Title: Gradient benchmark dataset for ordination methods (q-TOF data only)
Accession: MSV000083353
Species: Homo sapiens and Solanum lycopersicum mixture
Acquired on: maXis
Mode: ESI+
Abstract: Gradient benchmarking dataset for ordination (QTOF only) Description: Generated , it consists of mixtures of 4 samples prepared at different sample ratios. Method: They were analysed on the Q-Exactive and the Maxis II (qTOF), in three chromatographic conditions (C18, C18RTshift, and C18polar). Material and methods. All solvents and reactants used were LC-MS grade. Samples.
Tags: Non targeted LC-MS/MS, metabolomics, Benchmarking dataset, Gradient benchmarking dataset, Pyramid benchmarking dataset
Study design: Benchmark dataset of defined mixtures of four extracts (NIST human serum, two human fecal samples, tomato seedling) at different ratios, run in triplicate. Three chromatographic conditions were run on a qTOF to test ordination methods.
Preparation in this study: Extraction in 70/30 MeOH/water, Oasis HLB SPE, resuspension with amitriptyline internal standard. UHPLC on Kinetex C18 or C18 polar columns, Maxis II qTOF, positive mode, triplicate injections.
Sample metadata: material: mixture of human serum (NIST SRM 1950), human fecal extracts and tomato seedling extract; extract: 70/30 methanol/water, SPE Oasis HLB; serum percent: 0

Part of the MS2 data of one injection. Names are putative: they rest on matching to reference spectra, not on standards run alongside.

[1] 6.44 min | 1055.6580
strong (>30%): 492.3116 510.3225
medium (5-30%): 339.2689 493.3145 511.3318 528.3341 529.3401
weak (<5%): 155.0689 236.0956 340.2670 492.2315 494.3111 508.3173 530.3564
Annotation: Composition C62H91N2O12+; not identified further. (p = 0.92).
Peaks:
  339.2689 C24H35O+
  492.3116 C31H42NO4+
  494.3111 C27H44NO7+
  510.3225 C31H44NO5+
  511.3318 C34H43N2O2+

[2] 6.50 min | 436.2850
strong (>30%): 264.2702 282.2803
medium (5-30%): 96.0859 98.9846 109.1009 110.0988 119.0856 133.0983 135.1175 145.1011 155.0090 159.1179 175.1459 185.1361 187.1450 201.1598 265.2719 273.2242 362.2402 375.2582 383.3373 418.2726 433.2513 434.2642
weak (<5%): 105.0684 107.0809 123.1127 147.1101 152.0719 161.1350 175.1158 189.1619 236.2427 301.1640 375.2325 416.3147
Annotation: Composition C21H43NO6P+; not identified further. (p = 0.95).
Peaks:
  98.9846 H4O4P+
  109.1009 C8H13+
  119.0856 C9H11+
  135.1175 C10H15+
  145.1011 C11H13+
  159.1179 C12H15+
  264.2702 C18H34N+
  282.2803 C18H36NO+
  418.2726 C21H41NO5P+ (loss of H2O)

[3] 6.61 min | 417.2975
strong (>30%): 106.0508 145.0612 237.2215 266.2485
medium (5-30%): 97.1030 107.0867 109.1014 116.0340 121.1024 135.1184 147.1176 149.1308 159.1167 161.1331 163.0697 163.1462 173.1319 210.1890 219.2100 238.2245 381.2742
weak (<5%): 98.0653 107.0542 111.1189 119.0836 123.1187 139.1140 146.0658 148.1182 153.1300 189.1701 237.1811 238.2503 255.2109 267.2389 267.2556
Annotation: Likely formula C21H40N2O6 ([M+H]+, ion C21H41N2O6+). Class: Carboxylic acids and derivatives. (p = 0.94).
Possible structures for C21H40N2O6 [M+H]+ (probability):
  CCCCCCCCCCCCCC(O)CC(=O)NCC(=O)NC(CO)C(=O)O (in silico) 0.13
  CC(C)CCCCCCCCCCC(O)CC(=O)NCC(=O)NC(CO)C(=O)O (in silico) 0.07
  something else 0.80
Peaks:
  106.0508 C3H8NO3+
  109.1014 C8H13+
  116.0340 C4H6NO3+
  145.0612 C5H9N2O3+
  147.1176 C11H15+
  159.1167 C12H15+
  161.1331 C12H17+
  173.1319 C13H17+
  219.2100 C16H27+
  237.1811 C10H25N2O4+
  237.2215 C16H29O+
  255.2109 C19H27+
  266.2485 C17H32NO+
  381.2742 C21H37N2O4+ (loss of 2 H2O)

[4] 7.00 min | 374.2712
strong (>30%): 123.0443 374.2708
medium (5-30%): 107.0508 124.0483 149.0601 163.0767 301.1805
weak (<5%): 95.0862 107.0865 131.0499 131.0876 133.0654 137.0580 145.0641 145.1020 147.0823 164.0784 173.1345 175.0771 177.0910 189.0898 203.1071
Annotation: Composition C23H36NO3+; not identified further. Class: Phenols. (p = 1.00).
Peaks:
  123.0443 C7H7O2+
  145.0641 C10H9O+
  149.0601 C9H9O2+
  301.1805 C19H25O3+ (loss of C4H11N)
  374.2708 precursor

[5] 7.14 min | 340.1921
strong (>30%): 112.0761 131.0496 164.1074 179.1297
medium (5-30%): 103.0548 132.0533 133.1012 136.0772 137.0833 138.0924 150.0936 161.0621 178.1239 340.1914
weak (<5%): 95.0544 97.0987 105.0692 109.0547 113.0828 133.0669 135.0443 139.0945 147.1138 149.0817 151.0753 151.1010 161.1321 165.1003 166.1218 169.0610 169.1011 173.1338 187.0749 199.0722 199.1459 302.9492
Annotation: Composition C21H26NO3+; not identified further. Class: Benzodioxoles. (p = 0.99).
Peaks:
  103.0548 C8H7+
  112.0761 C6H10NO+
  131.0496 C9H7O+
  133.1012 C10H13+
  138.0924 C8H12NO+
  164.1074 C10H14NO+
  179.1297 C11H17NO+•
  340.1914 precursor

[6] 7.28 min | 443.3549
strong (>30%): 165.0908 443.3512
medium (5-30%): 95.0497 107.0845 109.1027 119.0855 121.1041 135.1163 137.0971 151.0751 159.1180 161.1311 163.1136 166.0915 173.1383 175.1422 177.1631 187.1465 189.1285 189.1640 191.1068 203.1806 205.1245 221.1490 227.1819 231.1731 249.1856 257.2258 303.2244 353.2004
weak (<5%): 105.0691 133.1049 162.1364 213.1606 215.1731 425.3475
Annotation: Composition C29H47O3+; not identified further. (p = 0.96).
Peaks:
  95.0497 C6H7O+
  105.0691 C8H9+
  119.0855 C9H11+
  135.1163 C10H15+
  137.0971 C9H13O+
  151.0751 C9H11O2+
  165.0908 C10H13O2+
  177.1631 C13H21+
  189.1285 C13H17O+
  189.1640 C14H21+
  191.1068 C12H15O2+
  203.1806 C15H23+
  231.1731 C16H23O+
  249.1856 C16H25O2+
  257.2258 C19H29+
  443.3512 precursor

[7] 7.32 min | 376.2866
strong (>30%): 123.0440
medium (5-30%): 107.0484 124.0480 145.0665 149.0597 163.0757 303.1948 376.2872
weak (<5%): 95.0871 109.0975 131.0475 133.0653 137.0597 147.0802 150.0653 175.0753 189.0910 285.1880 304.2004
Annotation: Composition C23H38NO3+; not identified further. (p = 0.99).
Peaks:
  107.0484 C7H7O+
  123.0440 C7H7O2+
  147.0802 C10H11O+
  149.0597 C9H9O2+
  163.0757 C10H11O2+
  303.1948 C19H27O3+ (loss of C4H11N)
  376.2872 precursor

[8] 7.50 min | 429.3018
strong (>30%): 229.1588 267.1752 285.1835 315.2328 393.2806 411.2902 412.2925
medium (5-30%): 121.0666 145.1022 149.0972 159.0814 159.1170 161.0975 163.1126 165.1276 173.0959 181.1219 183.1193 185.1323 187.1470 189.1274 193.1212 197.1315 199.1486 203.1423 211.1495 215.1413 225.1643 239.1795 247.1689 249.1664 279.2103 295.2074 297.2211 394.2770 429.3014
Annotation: Composition C27H41O4+; not identified further. (p = 1.00).
Peaks:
  145.1022 C11H13+
  159.0814 C11H11O+
  159.1170 C12H15+
  163.1126 C11H15O+
  165.1276 C11H17O+
  173.0959 C12H13O+
  181.1219 C11H17O2+
  185.1323 C14H17+
  189.1274 C13H17O+
  197.1315 C15H17+
  199.1486 C15H19+
  203.1423 C14H19O+
  211.1495 C16H19+
  225.1643 C17H21+
  229.1588 C16H21O+
  239.1795 C18H23+
  247.1689 C16H23O2+
  267.1752 C19H23O+
  279.2103 C21H27+
  285.1835 C19H25O2+
  295.2074 C21H27O+
  297.2211 C21H29O+
  315.2328 C21H31O2+
  393.2806 C27H37O2+ (loss of 2 H2O)
  411.2902 C27H39O3+ (loss of H2O)
  429.3014 precursor

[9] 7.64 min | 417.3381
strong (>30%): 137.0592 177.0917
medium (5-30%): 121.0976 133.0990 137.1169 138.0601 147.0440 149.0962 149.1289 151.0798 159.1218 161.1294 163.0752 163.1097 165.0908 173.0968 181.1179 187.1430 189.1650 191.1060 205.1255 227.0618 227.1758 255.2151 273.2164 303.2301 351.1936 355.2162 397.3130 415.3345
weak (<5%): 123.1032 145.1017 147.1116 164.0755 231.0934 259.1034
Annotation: Composition C27H45O3+; not identified further. (p = 0.97).
Peaks:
  137.0592 C8H9O2+
  145.1017 C11H13+
  147.0440 C9H7O2+
  149.0962 C10H13O+
  163.0752 C10H11O2+
  165.0908 C10H13O2+
  173.0968 C12H13O+
  177.0917 C11H13O2+
  189.1650 C14H21+
  191.1060 C12H15O2+

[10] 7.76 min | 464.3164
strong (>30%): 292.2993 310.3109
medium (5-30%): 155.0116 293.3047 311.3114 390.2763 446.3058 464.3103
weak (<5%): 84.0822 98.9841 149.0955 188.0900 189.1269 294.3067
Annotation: Likely formula C23H46NO6P ([M+H]+, ion C23H47NO6P+). (p = 0.98).
Possible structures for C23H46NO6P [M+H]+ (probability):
  CCCCCC=CCC=CCCCCCCCCNCCOP(=O)(O)OCC(O)CO (in silico) 0.14
  something else 0.86
Peaks:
  292.2993 C20H38N+
  310.3109 C20H40NO+
  390.2763 C20H41NO4P+ (loss of C3H6O2)
  446.3058 C23H45NO5P+ (loss of H2O)
  464.3103 precursor

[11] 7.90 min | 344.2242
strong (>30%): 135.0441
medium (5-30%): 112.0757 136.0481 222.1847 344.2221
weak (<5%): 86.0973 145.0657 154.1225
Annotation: [M+H]+, C21H29NO3, C(=Cc1ccc2c(c1)OCO2)CCCCCCC(=O)N1CCCCC1, Piperolein B [level 2].
Peaks:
  86.0973 C5H12N+ (*N1CCCCC1)
  112.0757 C6H10NO+ (*C(=O)N1CCCCC1)
  135.0441 C8H7O2+
  145.0657 C10H9O+
  154.1225 C9H16NO+ (*CCCC(=O)N1CCCCC1)
  222.1847 C14H24NO+ (*C=CCCCCCCC(=O)N1CCCCC1)
  344.2221 precursor

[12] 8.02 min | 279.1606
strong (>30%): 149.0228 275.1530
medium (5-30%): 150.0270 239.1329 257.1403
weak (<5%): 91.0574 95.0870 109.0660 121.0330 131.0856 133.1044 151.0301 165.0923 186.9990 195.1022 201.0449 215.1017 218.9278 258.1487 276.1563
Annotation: Likely formula C16H22O4 ([M+H]+, ion C16H23O4+). Class: Benzene and substituted derivatives. (p = 0.92).
Possible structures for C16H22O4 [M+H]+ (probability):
  Dibutyl phthalate, CCCCOC(=O)c1ccccc1C(=O)OCCCC 0.11
  Octyl hydrogen phthalate, CCCCCCCCOC(=O)c1ccccc1C(=O)O 0.11
  Diisobutyl phthalate, CC(C)COC(=O)c1ccccc1C(=O)OCC(C)C 0.04
  something else 0.74
Peaks:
  149.0228 C8H5O3+

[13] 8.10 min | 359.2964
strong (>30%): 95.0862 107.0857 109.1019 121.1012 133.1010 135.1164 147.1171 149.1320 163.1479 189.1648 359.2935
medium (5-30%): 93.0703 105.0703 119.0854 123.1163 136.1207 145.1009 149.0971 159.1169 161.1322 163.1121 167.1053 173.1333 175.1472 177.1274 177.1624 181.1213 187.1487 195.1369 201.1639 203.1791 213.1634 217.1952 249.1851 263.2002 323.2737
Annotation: Composition C24H39O2+; not identified further. Class: Steroids and steroid derivatives. Possibly formed in the source. (p = 1.00).
Peaks:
  93.0703 C7H9+
  95.0862 C7H11+
  105.0703 C8H9+
  107.0857 C8H11+
  109.1019 C8H13+
  119.0854 C9H11+
  121.1012 C9H13+
  123.1163 C9H15+
  133.1010 C10H13+
  135.1164 C10H15+
  145.1009 C11H13+
  147.1171 C11H15+
  149.0971 C10H13O+
  149.1320 C11H17+
  159.1169 C12H15+
  161.1322 C12H17+
  163.1121 C11H15O+
  163.1479 C12H19+
  173.1333 C13H17+
  175.1472 C13H19+
  177.1274 C12H17O+
  181.1213 C11H17O2+
  187.1487 C14H19+
  189.1648 C14H21+
  195.1369 C12H19O2+
  201.1639 C15H21+
  203.1791 C15H23+
  213.1634 C16H21+
  217.1952 C16H25+
  249.1851 C16H25O2+
  263.2002 C17H27O2+ (loss of C7H12)
  323.2737 C24H35+ (loss of 2 H2O)
  359.2935 precursor

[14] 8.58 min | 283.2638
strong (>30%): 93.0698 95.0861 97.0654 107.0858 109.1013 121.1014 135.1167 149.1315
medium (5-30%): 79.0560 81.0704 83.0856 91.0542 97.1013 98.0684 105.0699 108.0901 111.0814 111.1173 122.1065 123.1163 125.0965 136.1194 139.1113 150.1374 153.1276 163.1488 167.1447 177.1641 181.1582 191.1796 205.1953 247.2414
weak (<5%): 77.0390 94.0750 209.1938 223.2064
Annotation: Likely formula C18H34O2 ([M+H]+, ion C18H35O2+). Class: Fatty Acyls. (p = 0.87).
Peaks:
  77.0390 C6H5+
  81.0704 C6H9+
  83.0856 C6H11+
  91.0542 C7H7+
  93.0698 C7H9+
  95.0861 C7H11+
  97.0654 C6H9O+
  97.1013 C7H13+
  105.0699 C8H9+
  107.0858 C8H11+
  109.1013 C8H13+
  111.0814 C7H11O+
  111.1173 C8H15+
  121.1014 C9H13+
  123.1163 C9H15+
  125.0965 C8H13O+
  135.1167 C10H15+
  139.1113 C9H15O+
  153.1276 C10H17O+
  181.1582 C12H21O+
  205.1953 C15H25+ (loss of C3H10O2)
  223.2064 C15H27O+ (loss of C3H8O)
  247.2414 C18H31+ (loss of 2 H2O)

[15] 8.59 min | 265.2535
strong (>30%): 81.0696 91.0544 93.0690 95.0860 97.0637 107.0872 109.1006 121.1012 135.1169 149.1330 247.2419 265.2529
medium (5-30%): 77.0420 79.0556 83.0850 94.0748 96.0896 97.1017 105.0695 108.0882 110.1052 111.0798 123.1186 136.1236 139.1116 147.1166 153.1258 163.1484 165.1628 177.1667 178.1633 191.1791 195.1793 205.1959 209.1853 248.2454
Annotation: Composition C18H33O+; not identified further. (p = 1.00).
Peaks:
  81.0696 C6H9+
  83.0850 C6H11+
  91.0544 C7H7+
  93.0690 C7H9+
  95.0860 C7H11+
  97.1017 C7H13+
  105.0695 C8H9+
  109.1006 C8H13+
  111.0798 C7H11O+
  121.1012 C9H13+
  135.1169 C10H15+
  139.1116 C9H15O+
  149.1330 C11H17+
  163.1484 C12H19+
  191.1791 C14H23+ (loss of C4H10O)
  205.1959 C15H25+ (loss of C3H8O)
  247.2419 C18H31+ (loss of H2O)
  265.2529 precursor

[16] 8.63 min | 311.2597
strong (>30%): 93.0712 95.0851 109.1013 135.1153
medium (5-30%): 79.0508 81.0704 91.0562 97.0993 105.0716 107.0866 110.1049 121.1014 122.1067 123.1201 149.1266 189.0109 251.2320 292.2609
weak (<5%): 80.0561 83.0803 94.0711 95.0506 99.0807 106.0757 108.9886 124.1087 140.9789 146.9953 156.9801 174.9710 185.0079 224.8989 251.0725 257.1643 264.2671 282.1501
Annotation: Composition C19H35O3+; not identified further. This ion alone may not settle the call. (p = 0.91).
Peaks:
  81.0704 C6H9+
  95.0851 C7H11+
  107.0866 C8H11+
  109.1013 C8H13+
  121.1014 C9H13+

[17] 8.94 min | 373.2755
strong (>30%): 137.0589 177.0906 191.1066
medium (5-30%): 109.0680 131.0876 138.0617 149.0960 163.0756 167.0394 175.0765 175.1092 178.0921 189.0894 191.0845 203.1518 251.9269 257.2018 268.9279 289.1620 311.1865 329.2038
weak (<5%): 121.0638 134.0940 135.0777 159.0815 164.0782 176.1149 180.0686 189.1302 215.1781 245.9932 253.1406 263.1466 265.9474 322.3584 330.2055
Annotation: Composition C24H37O3+; not identified further. (p = 0.91).
Peaks:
  137.0589 C8H9O2+
  149.0960 C10H13O+
  159.0815 C11H11O+
  163.0756 C10H11O2+
  175.0765 C11H11O2+
  177.0906 C11H13O2+
  191.0845 C15H11+
  191.1066 C12H15O2+

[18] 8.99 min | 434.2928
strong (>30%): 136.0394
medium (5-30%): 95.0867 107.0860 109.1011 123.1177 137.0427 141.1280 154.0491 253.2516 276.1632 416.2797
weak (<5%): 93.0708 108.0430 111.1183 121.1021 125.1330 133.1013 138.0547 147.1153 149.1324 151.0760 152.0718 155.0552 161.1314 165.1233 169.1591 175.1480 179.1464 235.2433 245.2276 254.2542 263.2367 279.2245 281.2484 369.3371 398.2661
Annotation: Composition C25H40NO5+; not identified further. Class: Benzene and substituted derivatives. (p = 1.00).
Peaks:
  107.0860 C8H11+
  109.1011 C8H13+
  123.1177 C9H15+
  136.0394 C7H6NO2+
  141.1280 C9H17O+
  154.0491 C7H8NO3+
  235.2433 C17H31+
  245.2276 C18H29+
  253.2516 C17H33O+
  416.2797 C25H38NO4+ (loss of H2O)
